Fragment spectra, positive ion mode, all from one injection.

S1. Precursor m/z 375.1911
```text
84.0808/0.366 C5H10N+;
89.0597/0.087;
130.0862/0.131 C6H12NO2+;
133.0858/0.034;
144.0808/0.197 C10H10N+;
170.0600/0.060 C11H8NO+;
210.1277/0.842 C15H16N+;
211.1310/0.052;
228.1382/0.063 C15H18NO+;
236.1068/0.076;
252.1376/0.031;
267.1485/0.034;
273.1593/1.000 C16H21N2O2+;
274.1624/0.064;
285.1588/0.052 C17H21N2O2+ (C3H6O3 lost);
299.1386/0.034;
313.1540/0.061 C18H21N2O3+ (C2H6O2 lost);
317.1492/0.124 C17H21N2O4+ (C3H6O lost);
331.1647/0.259 C18H23N2O4+ (C2H4O lost);
375.1920/0.064 C20H27N2O5+ precursor
```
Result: Tentative composition C20H27N2O5+. (p = 0.67). RT 3.2 min.

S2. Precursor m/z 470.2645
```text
72.0810/0.074 C4H10N+;
84.0809/0.034;
89.0597/0.108;
112.1119/0.043 C7H14N+;
133.0858/0.039;
137.0596/0.059 C8H9O2+;
147.0440/0.612 C9H7O2+;
179.0699/0.034;
204.1019/1.000 C12H14NO2+;
205.1052/0.052;
250.1434/0.109 C14H20NO3+;
307.2004/0.071 C17H27N2O3+;
324.2278/0.238 C17H30N3O3+;
453.2384/0.173 C26H33N2O5+ (NH3 lost);
470.2648/0.578 C26H36N3O5+ precursor
```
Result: The ion is C26H36N3O5+. (p = 0.98). RT 3.1 min.

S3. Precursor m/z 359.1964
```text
84.0808/0.365 C5H10N+;
86.0965/0.034;
121.0647/0.030;
130.0862/0.131 C6H12NO2+;
144.0807/0.180 C10H10N+;
210.1277/0.517 C15H16N+;
211.1311/0.034;
228.1382/0.064 C15H18NO+;
273.1593/1.000 C16H21N2O2+ (C4H6O2 lost);
274.1627/0.081;
341.1864/0.075 C20H25N2O3+ (H2O lost);
359.1942/0.059 C20H27N2O4+ precursor
```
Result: The ion is C20H27N2O4+. (p = 0.93). RT 3.9 min.

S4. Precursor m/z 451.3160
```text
84.0808/1.000 C5H10N+;
86.0964/0.228 C5H12N+;
103.1229/0.051 C5H15N2+;
137.0960/0.217 C9H13O+;
165.0909/0.035;
275.1998/0.049 C18H27O2+;
350.2325/0.053 C20H32NO4+;
433.3059/0.420 C25H41N2O4+ (H2O lost);
434.3089/0.051;
451.3167/0.086 C25H43N2O5+ precursor
```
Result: The ion is C25H43N2O5+. (p = 0.90). RT 3.0 min.

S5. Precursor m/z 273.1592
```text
84.0808/0.733 C5H10N+;
86.0965/0.115 C5H12N+;
130.0862/0.202 C6H12NO2+;
144.0807/0.444 C10H10N+;
156.0809/0.033;
210.1277/0.928 C15H16N+ (CH5NO2 lost);
211.1312/0.064;
228.1381/0.149 C15H18NO+ (CH3NO lost);
232.0968/0.051;
256.1324/0.031;
273.1593/1.000 C16H21N2O2+ precursor
```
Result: C16H21N2O2+; most likely C16H20N2O2 as [M+H]+. No structure assigned. Class: Carboxylic acids and derivatives. (p = 0.93). RT 3.7 min.

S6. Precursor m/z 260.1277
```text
56.9652/0.050;
69.0702/0.062 C5H9+;
70.0654/0.100 C4H8N+;
72.0810/0.149 C4H10N+;
81.0700/0.068 C6H9+;
84.0808/0.203 C5H10N+;
85.0285/0.045 C4H5O2+;
86.0965/0.186 C5H12N+;
95.0855/0.071 C7H11+;
98.0600/0.094 C5H8NO+;
98.0964/0.162 C6H12N+;
105.0699/0.064 C8H9+;
121.0076/0.050;
123.0440/0.167 C7H7O2+;
123.0804/0.045 C8H11O+;
124.0755/0.047 C7H10NO+;
130.0651/0.150 C9H8N+;
138.0912/0.130 C8H12NO+;
139.0181/0.102;
147.0441/0.075 C9H7O2+;
161.0597/0.124 C10H9O2+ (C5H9NO lost);
171.0442/0.060 C11H7O2+ (C4H11NO lost);
172.0756/0.069 C11H10NO+ (C4H8O2 lost);
183.0779/0.049;
189.0546/0.861 C11H9O3+ (C4H9N lost);
190.0584/0.051;
236.9483/0.075;
260.1277/1.000 C15H18NO3+ precursor
```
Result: The ion is C15H18NO3+. (p = 0.99). RT 3.7 min.

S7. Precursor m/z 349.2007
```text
81.0700/0.318 C6H9+;
84.0808/0.213;
86.0964/0.222;
93.0699/0.333 C7H9+;
95.0855/0.522 C7H11+;
105.0698/0.229 C8H9+;
106.0651/0.454;
107.0855/0.269 C8H11+;
109.1012/0.381 C8H13+;
119.0855/0.367 C9H11+;
121.1011/0.246 C9H13+;
123.1168/0.734 C9H15+;
124.0869/0.313;
137.0961/0.386 C9H13O+;
162.0912/0.409;
164.1069/0.217;
178.0861/0.493;
199.1485/0.213 C15H19+;
204.0438/0.475;
207.1011/0.298 C12H15O3+;
226.0533/0.219;
239.1793/0.306 C18H23+;
257.1896/0.348 C18H25O+ (C2H4O4 lost);
267.1740/0.620 C19H23O+ (CH6O4 lost);
285.1844/1.000 C19H25O2+ (CH2O2 + H2O lost);
303.1949/0.346 C19H27O3+ (CH2O2 lost);
313.1790/0.344 C20H25O3+ (2 H2O lost);
331.1908/0.710 C20H27O4+ (H2O lost)
```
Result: Level 4: C20H29O5+. RT 3.5 min.

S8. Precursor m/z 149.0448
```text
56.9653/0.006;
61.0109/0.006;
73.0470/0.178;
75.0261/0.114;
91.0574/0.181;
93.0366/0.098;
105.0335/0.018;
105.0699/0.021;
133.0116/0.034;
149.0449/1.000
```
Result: No confident match or formula. RT 2.8 min.

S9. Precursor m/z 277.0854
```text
70.0654/0.044;
72.0810/0.036;
84.0808/0.073;
86.0965/0.094;
121.0075/0.064;
123.0231/0.032;
147.0233/0.046;
161.0389/0.091;
163.0544/0.250 C13H7+;
171.0595/0.097;
173.0387/0.069;
187.0544/0.241;
189.0339/0.110;
189.0700/0.283 C15H9+ (C3H4O3 lost);
215.0496/0.147;
215.0852/0.077 C17H11+ (CH2O3 lost);
223.1443/0.061;
233.0626/0.031;
233.0963/0.351 C17H13O+ (CO2 lost);
234.9514/0.033;
259.0753/1.000 C18H11O2+ (H2O lost);
260.0779/0.058;
277.0855/0.160 C18H13O3+ precursor
```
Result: Level 4: C18H13O3+. RT 2.7 min.

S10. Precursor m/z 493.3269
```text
70.0654/0.052 C4H8N+;
84.0808/0.166 C5H10N+;
86.0964/0.134 C5H12N+;
89.0597/0.186;
93.0698/0.035;
95.0854/0.080 C7H11+;
107.0855/0.037;
109.0049/0.036;
109.1010/0.055 C8H13+;
110.0713/0.054;
119.0855/0.049 C9H11+;
126.0912/0.086 C7H12NO+;
128.1069/0.111 C7H14NO+;
133.0859/0.068;
137.0960/0.637 C9H13O+;
145.1335/0.337 C7H17N2O+;
157.1012/0.035;
159.1171/0.035;
165.0908/0.058 C10H13O2+;
215.1426/0.037;
257.1892/0.041 C18H25O+;
267.1737/0.041 C19H23O+;
275.2002/0.051 C18H27O2+;
285.1842/0.057 C19H25O2+;
457.3071/0.063 C27H41N2O4+ (2 H2O lost);
475.3156/1.000 C27H43N2O5+ (H2O lost);
476.3190/0.120;
493.3256/0.781 C27H45N2O6+ precursor
```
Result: Tentative composition C27H45N2O6+. (p = 0.87). RT 3.2 min.

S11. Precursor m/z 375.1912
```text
84.0808/0.819 C5H10N+;
86.0964/0.244 C5H12N+;
130.0862/0.199 C6H12NO2+;
132.1018/0.071 C6H14NO2+;
156.0808/0.092 C11H10N+;
158.0962/0.057 C11H12N+;
168.0807/0.199 C12H10N+;
186.0912/0.173 C12H12NO+;
210.0914/0.145 C14H12NO+;
210.1270/0.059 C15H16N+;
215.1391/0.054 C10H19N2O3+;
222.1277/0.091 C16H16N+;
224.1433/0.195 C16H18N+;
234.1275/0.082 C17H16N+;
251.1539/0.065 C17H19N2+;
252.1379/0.359 C17H18NO+;
270.1480/0.075 C17H20NO2+;
273.1592/0.068 C16H21N2O2+;
285.1590/0.112 C17H21N2O2+ (C3H6O3 lost);
294.1478/0.073 C19H20NO2+ (CH7NO3 lost);
297.1590/0.232 C18H21N2O2+ (C2H6O3 lost);
303.1405/0.113;
312.1584/0.268 C19H22NO3+ (CH5NO2 lost);
315.1694/1.000 C18H23N2O3+ (C2H4O2 lost);
316.1730/0.080;
339.1702/0.205 C20H23N2O3+ (2 H2O lost);
357.1809/0.075 C20H25N2O4+ (H2O lost);
375.1938/0.457 C20H27N2O5+ precursor
```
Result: The ion is C20H27N2O5+. (p = 0.95). RT 2.7 min.

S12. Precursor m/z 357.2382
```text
62.0604/0.300;
67.0545/0.035 C5H7+;
69.0702/0.033 C5H9+;
81.0700/0.057 C6H9+;
84.0808/1.000 C5H10N+;
86.0965/0.044 C5H12N+;
93.0698/0.038 C7H9+;
95.0855/0.057 C7H11+;
105.0697/0.033 C8H9+;
107.0854/0.031 C8H11+;
109.1010/0.040 C8H13+;
119.0854/0.031 C9H11+;
121.1011/0.032 C9H13+;
129.1021/0.159 C6H13N2O+;
130.0862/0.358 C6H12NO2+;
133.1011/0.046 C10H13+;
147.1127/0.151 C6H15N2O2+;
198.1487/0.130;
216.1594/0.094;
275.2120/0.033;
293.2217/0.078;
294.2044/0.046;
320.2582/0.070;
321.2157/0.104;
338.2689/0.055;
339.2265/0.059 C18H31N2O4+ (H2O lost);
357.2365/0.196 C18H33N2O5+ precursor
```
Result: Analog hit: FA 12:2 amide of lysine | [M+H]+ | delta +31.9898 | +O2. That gives C18H32N2O5 ([M+H]+). The formula is firmer than the structure. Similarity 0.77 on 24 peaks. RT 4.0 min.

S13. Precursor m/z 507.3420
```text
70.0654/0.038;
72.0810/0.042 C4H10N+;
81.0699/0.032;
84.0809/0.233 C5H10N+;
86.0965/0.161 C5H12N+;
87.0441/0.040;
89.0597/0.126;
95.0855/0.091 C7H11+;
107.0855/0.040 C8H11+;
109.1013/0.064 C8H13+;
119.0855/0.045 C9H11+;
133.0859/0.052;
137.0961/0.659 C9H13O+;
140.1068/0.053 C8H14NO+;
142.1226/0.111 C8H16NO+;
157.1013/0.032;
159.1174/0.032;
159.1492/0.309 C8H19N2O+;
165.0909/0.057 C10H13O2+;
215.1429/0.035;
239.1796/0.036;
257.1902/0.049 C18H25O+;
275.2001/0.049 C18H27O2+;
285.1841/0.059 C19H25O2+;
471.3210/0.071 C28H43N2O4+ (2 H2O lost);
489.3322/1.000 C28H45N2O5+ (H2O lost);
490.3356/0.144;
507.3422/0.623 C28H47N2O6+ precursor
```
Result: C28H47N2O6+; most likely C28H46N2O6 as [M+H]+. No structure assigned. (p = 0.78). RT 3.3 min.

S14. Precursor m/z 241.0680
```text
57.0340/0.032;
159.0652/0.345 C7H11O4+ (C2H3NaO2 lost);
181.0471/1.000 C7H10NaO4+ (C2H4O2 lost);
182.0504/0.043;
241.0682/0.773 C9H14NaO6+ precursor
```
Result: C9H14O6, seen as [M+Na]+; assigned to triacetin, CC(=O)OCC(COC(C)=O)OC(C)=O. Class: Glycerolipids. (p = 0.91). RT 2.9 min.
Ranked candidates for C9H14O6 [M+Na]+: triacetin, CC(=O)OCC(COC(C)=O)OC(C)=O (0.91) | not listed (0.09)

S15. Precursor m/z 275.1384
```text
71.0494/0.047 C4H7O+;
130.0650/0.105 C9H8N+;
132.0807/0.045 C9H10N+;
146.0599/0.189 C9H8NO+;
159.0917/0.517 C10H11N2+;
170.0600/0.038;
187.0865/0.052 C11H11N2O+ (C4H8O2 lost);
188.0705/1.000 C11H10NO2+ (C4H9NO lost);
189.0738/0.056;
205.0971/0.262 C11H13N2O2+ (C4H6O lost);
229.1334/0.163 C14H17N2O+ (CH2O2 lost);
232.1120/0.100;
234.9514/0.051
```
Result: C15H19N2O3+; most likely C15H18N2O3 as [M+H]+. No structure assigned. (p = 0.99). RT 3.7 min.
Ranked candidates for C15H18N2O3 [M+H]+: 3-(1H-indol-3-yl)-2-(2-methylpropanamido)propanoic acid, CC(C)C(=O)NC(Cc1c[nH]c2ccccc12)C(=O)O (0.07) | C4:0 N-Acyl Tryptophan, CCCC(=O)NC(Cc1c[nH]c2ccccc12)C(=O)O (in silico) (0.05) | not listed (0.88)

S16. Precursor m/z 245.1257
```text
55.0547/0.036 C4H7+;
69.0702/0.092 C5H9+;
70.0654/0.041 C4H8N+;
72.0810/0.036 C4H10N+;
79.0544/0.045 C6H7+;
81.0700/0.074 C6H9+;
84.0809/0.073 C5H10N+;
86.0965/0.153 C5H12N+;
93.0699/0.099 C7H9+;
95.0855/0.055 C7H11+;
97.0647/0.034 C6H9O+;
100.0756/0.366 C5H10NO+;
107.0855/0.036 C8H11+;
112.1121/0.109 C7H14N+;
121.1012/0.122 C9H13+;
129.1385/0.146;
139.1116/0.088 C9H15O+;
144.0808/0.034 C10H10N+;
163.1118/0.042 C11H15O+ (CH3N2NaO lost);
169.0859/0.028;
171.1492/0.111;
182.1234/0.051;
194.1194/0.049;
195.1133/0.077 C10H15N2O2+ (C2H3Na lost);
198.1851/0.137;
199.1887/0.043;
227.0858/0.055;
245.1254/1.000 C12H18N2NaO2+ precursor
```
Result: C12H18N2NaO2+; most likely C12H18N2O2 as [M+Na]+. No structure assigned. Class: Organooxygen compounds. This ion alone may not settle the call. (p = 0.91). RT 3.3 min.

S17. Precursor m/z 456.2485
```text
70.0654/0.037;
72.0810/0.065 C4H10N+;
84.0809/0.045 C5H10N+;
86.0966/0.041 C5H12N+;
89.0597/0.069;
112.1121/0.037;
123.0438/0.033;
133.0855/0.039;
147.0440/0.583 C9H7O2+;
165.0546/0.050 C9H9O3+;
204.1019/1.000 C12H14NO2+;
205.1054/0.057;
236.1280/0.113 C13H18NO3+;
271.1298/0.230 C12H19N2O5+;
293.1854/0.084 C16H25N2O3+;
310.2117/0.239 C16H28N3O3+;
439.2230/0.198 C25H31N2O5+ (NH3 lost);
456.2494/0.682 C25H34N3O5+ precursor
```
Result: The ion is C25H34N3O5+. Class: Cinnamic acids and derivatives. (p = 1.00). RT 2.9 min.

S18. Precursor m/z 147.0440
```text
72.0810/0.091;
84.0808/0.039;
91.0542/0.329 C7H7+ (C2O2 lost);
119.0491/1.000 C8H7O+ (CO lost);
120.0524/0.057;
147.0440/0.961 C9H7O2+ precursor
```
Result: The ion is C9H7O2+. (p = 1.00). RT 2.6 min.

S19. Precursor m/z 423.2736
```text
81.0700/0.090 C6H9+;
84.0809/0.049;
86.0965/0.051;
89.0597/0.056;
93.0699/0.067 C7H9+;
95.0855/0.095 C7H11+;
105.0699/0.060 C8H9+;
107.0855/0.111 C8H11+;
119.0855/0.054 C9H11+;
121.1012/0.065 C9H13+;
133.1010/0.049 C10H13+;
139.0753/0.047 C8H11O2+;
145.1012/0.054 C11H13+;
157.1011/0.069 C12H13+;
159.1168/0.073 C12H15+;
213.1633/0.059 C16H21+;
230.1384/0.069;
243.1379/0.082;
269.1532/0.061;
305.2253/0.053;
323.2365/0.079 C23H31O+;
333.2203/0.102 C24H29O+ (H10O5 lost);
351.2319/0.405 C24H31O2+ (H8O4 lost);
369.2424/1.000 C24H33O3+ (3 H2O lost);
370.2458/0.128;
371.2581/0.060;
387.2530/0.182 C24H35O4+ (2 H2O lost);
405.2637/0.130 C24H37O5+ (H2O lost)
```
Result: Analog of 3-alpha-7-beta-12-keto (CC(CCC(=O)O)C1CCC2C3C(O)CC4CC(O)CCC4(C)C3CC(=O)C12C); mass difference +15.9949, +O. Ion C24H39O6+, neutral C24H38O6. Treat the relationship as a lead only. RT 4.0 min.

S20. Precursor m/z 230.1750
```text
83.0856/0.033 C6H11+;
85.0285/0.032;
86.0965/0.037;
107.0855/0.039 C8H11+;
109.1011/0.072 C8H13+;
111.0803/0.064 C7H11O+;
119.0855/0.081 C9H11+;
121.1011/0.299 C9H13+;
135.1167/0.060 C10H15+ (C2H9NO3 lost);
137.0960/0.375 C9H13O+ (C3H11NO2 lost);
149.1325/0.230 C11H17+ (CH7NO3 lost);
153.1274/0.044 C10H17O+ (C2H7NO2 lost);
159.1168/0.040;
177.1273/0.388 C12H17O+ (2 H2O + NH3 lost);
195.1378/1.000 C12H19O2+ (H2O + NH3 lost);
196.1412/0.066;
213.1483/0.108 C12H21O3+ (NH3 lost)
```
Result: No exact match. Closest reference: 2-((1S)-1-Hydroxypentyl)-4-methoxy-2,3-dihydropyran-6-one, CCCCC(O)C1CC(OC)=CC(=O)O1 ([M+NH4]+ 232.1543), shifted by -1.9793 (+CH2 -O). So [M+NH4]+ of C12H20O3. The formula is firmer than the structure. RT 3.9 min.

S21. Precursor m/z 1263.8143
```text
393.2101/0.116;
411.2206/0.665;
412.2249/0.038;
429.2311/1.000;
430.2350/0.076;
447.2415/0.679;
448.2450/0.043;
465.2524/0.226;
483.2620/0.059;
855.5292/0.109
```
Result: Unassigned. RT 4.0 min.

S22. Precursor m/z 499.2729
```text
69.0338/0.181 C4H5O+;
73.0286/0.054 C3H5O2+;
83.0492/0.115 C5H7O+;
87.0441/0.450 C4H7O2+;
89.0597/1.000 C4H9O2+;
95.0491/0.051 C6H7O+;
99.0440/0.367 C5H7O2+;
107.0701/0.034;
111.0440/0.252 C6H7O2+;
125.0596/0.086 C7H9O2+;
129.0545/0.058 C6H9O3+;
131.0701/0.062 C6H11O3+;
133.0858/0.489 C6H13O3+;
137.0598/0.044 C8H9O2+;
151.0964/0.044 C6H15O4+;
155.0702/0.196 C8H11O3+;
173.0806/0.069 C8H13O4+;
175.0964/0.041 C8H15O4+;
177.1120/0.071 C8H17O4+;
195.1224/0.055 C8H19O5+;
199.0966/0.036;
227.1041/0.090;
243.1226/0.032;
249.1169/0.862;
250.1190/0.068;
271.1299/0.044;
287.1485/0.033;
447.3461/0.034
```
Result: C22H43O12+; most likely C22H42O12 as [M+H]+. No structure assigned. (p = 0.90). RT 2.7 min.
Ranked candidates for C22H42O12 [M+H]+: OCCOCCOCCOCCOC1COC2C(OCCOCCOCCOCCO)COC12 (0.43) | O=C(CCCCC(=O)OCCOCCOCCOCCO)OCCOCCOCCOCCO (0.11) | not listed (0.46)

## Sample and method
Species: Homo sapiens
Acquired on: Q Exactive
Study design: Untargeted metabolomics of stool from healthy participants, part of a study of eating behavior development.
Extract: ethanol-water (9:1)
Clinical group: healthy
Material: stool
Method: C18 RP-UHPLC, Q Exactive, positive mode
Data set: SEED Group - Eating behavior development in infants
